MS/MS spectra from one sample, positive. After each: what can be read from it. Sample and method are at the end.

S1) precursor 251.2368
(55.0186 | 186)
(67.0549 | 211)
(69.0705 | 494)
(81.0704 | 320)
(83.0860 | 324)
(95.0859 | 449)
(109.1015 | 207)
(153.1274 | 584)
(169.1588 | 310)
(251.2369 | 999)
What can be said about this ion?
C17H31O+; most likely C17H30O as [M+H]+. No structure assigned. It comes off at 688 s.
Fragment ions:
55.0186 C3H3O+
67.0549 C5H7+
69.0705 C5H9+
81.0704 C6H9+
83.0860 C6H11+
95.0859 C7H11+
109.1015 C8H13+
153.1274 C10H17O+
169.1588 C11H21O+
251.2369 C17H31O+ precursor
Chance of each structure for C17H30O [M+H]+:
CCCCCCCCC(=O)C=CC1CCCCC1 (in silico) 0.11
something else 0.89

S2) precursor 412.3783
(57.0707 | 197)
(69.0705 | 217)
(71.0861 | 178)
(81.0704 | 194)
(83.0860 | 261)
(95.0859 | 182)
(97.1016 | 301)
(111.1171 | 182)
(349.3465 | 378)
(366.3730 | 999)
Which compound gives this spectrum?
C25H50NO3+; most likely C25H49NO3 as [M+H]+. No structure assigned. It comes off at 759 s.
Fragment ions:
57.0707 C4H9+
69.0705 C5H9+
71.0861 C5H11+
81.0704 C6H9+
83.0860 C6H11+
95.0859 C7H11+
97.1016 C7H13+
111.1171 C8H15+
349.3465 C24H45O+
366.3730 C24H48NO+
Chance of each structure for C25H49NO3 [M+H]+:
25-amino-25-oxopentacosanoic acid, NC(=O)CCCCCCCCCCCCCCCCCCCCCCCC(=O)O 0.10
something else 0.90

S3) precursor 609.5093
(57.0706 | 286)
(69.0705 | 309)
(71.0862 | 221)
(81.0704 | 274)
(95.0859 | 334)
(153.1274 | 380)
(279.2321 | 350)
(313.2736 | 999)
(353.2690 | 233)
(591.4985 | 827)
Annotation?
C37H69O6+; most likely C37H68O6 as [M+H]+. No structure assigned. Likely class: Glycerolipids. It comes off at 819 s.
Fragment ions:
57.0706 C4H9+
69.0705 C5H9+
71.0862 C5H11+
81.0704 C6H9+
95.0859 C7H11+
153.1274 C10H17O+
279.2321 C18H31O2+
313.2736 C19H37O3+
353.2690 C21H37O4+
591.4985 C37H67O5+

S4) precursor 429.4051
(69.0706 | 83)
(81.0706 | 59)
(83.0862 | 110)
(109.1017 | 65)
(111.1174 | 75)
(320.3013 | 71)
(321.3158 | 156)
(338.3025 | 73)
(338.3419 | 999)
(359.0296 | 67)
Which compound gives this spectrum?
Ion formula C25H53N2O3+; adduct and structure open. It comes off at 846 s.
Fragment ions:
69.0706 C5H9+
81.0706 C6H9+
83.0862 C6H11+
109.1017 C8H13+
111.1174 C8H15+
321.3158 C22H41O+
338.3419 C22H44NO+

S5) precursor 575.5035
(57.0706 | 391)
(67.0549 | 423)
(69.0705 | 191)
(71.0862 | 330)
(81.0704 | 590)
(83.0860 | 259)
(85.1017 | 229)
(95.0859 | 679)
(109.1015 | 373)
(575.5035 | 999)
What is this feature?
C37H67O4+; most likely C37H68O5 as [M+H-H2O]+. No structure assigned. It comes off at 811 s.
Fragment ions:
57.0706 C4H9+
67.0549 C5H7+
69.0705 C5H9+
71.0862 C5H11+
81.0704 C6H9+
83.0860 C6H11+
85.1017 C6H13+
95.0859 C7H11+
109.1015 C8H13+
575.5035 C37H67O4+ precursor

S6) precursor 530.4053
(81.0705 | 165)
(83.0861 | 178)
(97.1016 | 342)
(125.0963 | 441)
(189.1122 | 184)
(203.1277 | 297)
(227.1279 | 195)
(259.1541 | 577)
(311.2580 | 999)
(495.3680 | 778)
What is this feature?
C29H56NO7+; most likely C29H52O7 as [M+NH4]+. No structure assigned. Likely class: Glycerolipids. It comes off at 724 s.
Fragment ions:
81.0705 C6H9+
83.0861 C6H11+
97.1016 C7H13+
125.0963 C8H13O+
189.1122 C9H17O4+
203.1277 C10H19O4+
227.1279 C12H19O4+
259.1541 C13H23O5+
311.2580 C19H35O3+
495.3680 C29H51O6+

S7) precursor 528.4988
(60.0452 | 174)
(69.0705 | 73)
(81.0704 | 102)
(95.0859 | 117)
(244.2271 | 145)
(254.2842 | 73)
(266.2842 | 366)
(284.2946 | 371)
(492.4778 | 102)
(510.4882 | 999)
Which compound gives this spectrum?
Ion formula C32H66NO4+; adduct and structure open. Likely class: Sphingolipids. It comes off at 809 s.
Fragment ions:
60.0452 C2H6NO+
69.0705 C5H9+
81.0704 C6H9+
95.0859 C7H11+
244.2271 C14H30NO2+
254.2842 C17H36N+
266.2842 C18H36N+
284.2946 C18H38NO+
492.4778 C32H62NO2+
510.4882 C32H64NO3+

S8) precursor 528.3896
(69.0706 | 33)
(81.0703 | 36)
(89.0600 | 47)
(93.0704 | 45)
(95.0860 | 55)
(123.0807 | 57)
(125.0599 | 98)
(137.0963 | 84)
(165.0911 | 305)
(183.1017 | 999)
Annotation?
C29H54NO7+; most likely C29H50O7 as [M+NH4]+. No structure assigned. It comes off at 728 s.
Fragment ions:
93.0704 C7H9+
95.0860 C7H11+
123.0807 C8H11O+
125.0599 C7H9O2+
137.0963 C9H13O+
165.0911 C10H13O2+
183.1017 C10H15O3+

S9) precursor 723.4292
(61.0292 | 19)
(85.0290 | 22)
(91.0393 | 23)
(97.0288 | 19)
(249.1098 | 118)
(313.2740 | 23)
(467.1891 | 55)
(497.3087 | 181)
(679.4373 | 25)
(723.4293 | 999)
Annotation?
C37H64NaO12+; most likely C37H64O12 as [M+Na]+. No structure assigned. It comes off at 682 s.
Fragment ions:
61.0292 C2H5O2+
85.0290 C4H5O2+
91.0393 C3H7O3+
97.0288 C5H5O2+
249.1098 C12H18NaO4+
313.2740 C19H37O3+
467.1891 C21H32NaO10+
497.3087 C25H46NaO8+
723.4293 C37H64NaO12+ precursor

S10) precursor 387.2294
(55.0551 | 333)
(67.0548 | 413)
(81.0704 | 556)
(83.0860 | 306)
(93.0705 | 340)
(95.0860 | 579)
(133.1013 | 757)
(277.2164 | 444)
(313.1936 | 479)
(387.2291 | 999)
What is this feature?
Precursor ion composition C22H36KO3+; no structure assigned. It comes off at 748 s.
Fragment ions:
55.0551 C4H7+
67.0548 C5H7+
81.0704 C6H9+
83.0860 C6H11+
93.0705 C7H9+
95.0860 C7H11+
133.1013 C10H13+
277.2164 C18H29O2+
313.1936 C19H30KO+
387.2291 C22H36KO3+ precursor

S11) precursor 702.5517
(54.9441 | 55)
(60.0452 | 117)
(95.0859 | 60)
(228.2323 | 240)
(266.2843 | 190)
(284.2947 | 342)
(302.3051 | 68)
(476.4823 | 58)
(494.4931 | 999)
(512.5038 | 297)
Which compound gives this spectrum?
C39H76NO9+; most likely C39H75NO9 as [M+H]+. No structure assigned. Likely class: Sphingolipids. It comes off at 831 s.
Fragment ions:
60.0452 C2H6NO+
95.0859 C7H11+
228.2323 C14H30NO+
266.2843 C18H36N+
284.2947 C18H38NO+
494.4931 C32H64NO2+
512.5038 C32H66NO3+

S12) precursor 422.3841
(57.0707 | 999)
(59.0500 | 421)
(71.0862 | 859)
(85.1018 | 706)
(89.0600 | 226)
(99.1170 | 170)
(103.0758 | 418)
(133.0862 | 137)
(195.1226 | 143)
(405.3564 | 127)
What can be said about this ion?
C23H52NO5+; most likely C23H48O5 as [M+NH4]+. No structure assigned. Likely class: Organooxygen compounds. It comes off at 716 s.
Fragment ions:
57.0707 C4H9+
59.0500 C3H7O+
71.0862 C5H11+
85.1018 C6H13+
99.1170 C7H15+
103.0758 C5H11O2+
195.1226 C8H19O5+

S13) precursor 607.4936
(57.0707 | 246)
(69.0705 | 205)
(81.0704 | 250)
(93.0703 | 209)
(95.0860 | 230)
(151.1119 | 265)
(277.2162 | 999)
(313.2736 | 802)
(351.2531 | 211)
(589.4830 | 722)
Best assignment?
Best ion formula, uncertain: C37H67O6+. It comes off at 793 s.
Fragment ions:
57.0707 C4H9+
69.0705 C5H9+
81.0704 C6H9+
93.0703 C7H9+
95.0860 C7H11+
151.1119 C10H15O+
277.2162 C18H29O2+
313.2736 C19H37O3+
351.2531 C21H35O4+
589.4830 C37H65O5+

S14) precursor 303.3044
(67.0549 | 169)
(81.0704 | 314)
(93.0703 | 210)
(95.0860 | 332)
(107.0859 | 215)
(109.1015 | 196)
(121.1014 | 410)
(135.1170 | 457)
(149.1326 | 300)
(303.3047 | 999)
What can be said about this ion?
Ion formula C22H39+; adduct and structure open. May be an in-source fragment. It comes off at 721 s.
Fragment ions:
67.0549 C5H7+
81.0704 C6H9+
93.0703 C7H9+
95.0860 C7H11+
107.0859 C8H11+
109.1015 C8H13+
121.1014 C9H13+
135.1170 C10H15+
149.1326 C11H17+
303.3047 C22H39+ precursor

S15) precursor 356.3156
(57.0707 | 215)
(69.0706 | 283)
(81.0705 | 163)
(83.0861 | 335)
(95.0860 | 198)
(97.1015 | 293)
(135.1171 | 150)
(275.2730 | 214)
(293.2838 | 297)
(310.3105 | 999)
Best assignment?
Ion formula C21H42NO3+; adduct and structure open. It comes off at 686 s.
Fragment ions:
57.0707 C4H9+
69.0706 C5H9+
81.0705 C6H9+
83.0861 C6H11+
95.0860 C7H11+
97.1015 C7H13+
135.1171 C10H15+
293.2838 C20H37O+
310.3105 C20H40NO+

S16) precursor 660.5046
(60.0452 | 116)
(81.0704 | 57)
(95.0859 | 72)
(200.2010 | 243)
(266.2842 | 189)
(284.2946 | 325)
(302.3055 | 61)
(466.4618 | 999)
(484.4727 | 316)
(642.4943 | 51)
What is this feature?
C36H70NO9+; most likely C36H69NO9 as [M+H]+. No structure assigned. It comes off at 751 s.
Fragment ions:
60.0452 C2H6NO+
81.0704 C6H9+
95.0859 C7H11+
200.2010 C12H26NO+
266.2842 C18H36N+
284.2946 C18H38NO+
302.3055 C18H40NO2+
466.4618 C30H60NO2+
484.4727 C30H62NO3+
642.4943 C36H68NO8+
Chance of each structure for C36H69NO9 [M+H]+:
CCCCCCCCCCCCCCCC(O)C(COC1OC(C(=O)O)C(O)C(O)C1O)NC(=O)CCCCCCCCCCC (in silico) 0.20
something else 0.80

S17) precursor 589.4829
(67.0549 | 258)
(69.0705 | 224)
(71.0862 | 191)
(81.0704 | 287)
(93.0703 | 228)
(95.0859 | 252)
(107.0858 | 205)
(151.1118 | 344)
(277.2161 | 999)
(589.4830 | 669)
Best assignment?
Ion formula C37H65O5+; adduct and structure open. This ion alone may not settle the call. May be an in-source fragment of S13. It comes off at 793 s.
Fragment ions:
67.0549 C5H7+
69.0705 C5H9+
71.0862 C5H11+
81.0704 C6H9+
93.0703 C7H9+
95.0859 C7H11+
107.0858 C8H11+
151.1118 C10H15O+
277.2161 C18H29O2+
589.4830 C37H65O5+ precursor

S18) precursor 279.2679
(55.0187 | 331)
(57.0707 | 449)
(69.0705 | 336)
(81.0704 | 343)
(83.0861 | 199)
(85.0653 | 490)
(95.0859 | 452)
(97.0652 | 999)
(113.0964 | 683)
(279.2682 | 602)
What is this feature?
Ion formula C19H35O+; adduct and structure open. It comes off at 741 s.
Fragment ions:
55.0187 C3H3O+
57.0707 C4H9+
69.0705 C5H9+
81.0704 C6H9+
83.0861 C6H11+
85.0653 C5H9O+
95.0859 C7H11+
97.0652 C6H9O+
113.0964 C7H13O+
279.2682 C19H35O+ precursor

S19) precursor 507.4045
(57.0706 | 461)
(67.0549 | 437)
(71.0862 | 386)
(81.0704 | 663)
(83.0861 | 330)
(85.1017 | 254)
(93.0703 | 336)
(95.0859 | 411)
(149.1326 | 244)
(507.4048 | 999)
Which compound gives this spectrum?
Ion formula C31H55O5+; adduct and structure open. It comes off at 684 s.
Fragment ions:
57.0706 C4H9+
67.0549 C5H7+
71.0862 C5H11+
81.0704 C6H9+
83.0861 C6H11+
85.1017 C6H13+
93.0703 C7H9+
95.0859 C7H11+
149.1326 C11H17+
507.4048 C31H55O5+ precursor

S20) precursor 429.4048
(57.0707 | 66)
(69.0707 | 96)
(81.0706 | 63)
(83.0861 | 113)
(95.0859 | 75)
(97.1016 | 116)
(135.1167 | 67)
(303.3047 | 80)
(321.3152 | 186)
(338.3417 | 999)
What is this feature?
Ion formula C25H53N2O3+; adduct and structure open. It comes off at 719 s.
Fragment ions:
57.0707 C4H9+
69.0707 C5H9+
81.0706 C6H9+
83.0861 C6H11+
95.0859 C7H11+
97.1016 C7H13+
135.1167 C10H15+
303.3047 C22H39+
321.3152 C22H41O+
338.3417 C22H44NO+

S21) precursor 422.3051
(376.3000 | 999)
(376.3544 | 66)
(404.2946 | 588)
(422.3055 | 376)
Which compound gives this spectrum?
Ion formula C28H40NO2+; adduct and structure open. It comes off at 734 s.
Fragment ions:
376.3000 C27H38N+
404.2946 C28H38NO+
422.3055 C28H40NO2+ precursor

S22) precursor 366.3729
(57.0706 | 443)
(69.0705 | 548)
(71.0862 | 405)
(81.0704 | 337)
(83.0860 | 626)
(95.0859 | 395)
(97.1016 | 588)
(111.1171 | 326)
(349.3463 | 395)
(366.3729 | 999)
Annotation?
Ion formula C24H48NO+; adduct and structure open. It comes off at 758 s.
Fragment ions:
57.0706 C4H9+
69.0705 C5H9+
71.0862 C5H11+
81.0704 C6H9+
83.0860 C6H11+
95.0859 C7H11+
97.1016 C7H13+
111.1171 C8H15+
366.3729 C24H48NO+ precursor

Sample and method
Source given for the study: environmental samples
Preparation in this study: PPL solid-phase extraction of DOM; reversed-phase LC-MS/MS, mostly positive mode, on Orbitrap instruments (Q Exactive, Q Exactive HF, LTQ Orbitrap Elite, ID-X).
Method: laboratory 7
Material: algae extract
Extract: PPL solid-phase extraction
Study: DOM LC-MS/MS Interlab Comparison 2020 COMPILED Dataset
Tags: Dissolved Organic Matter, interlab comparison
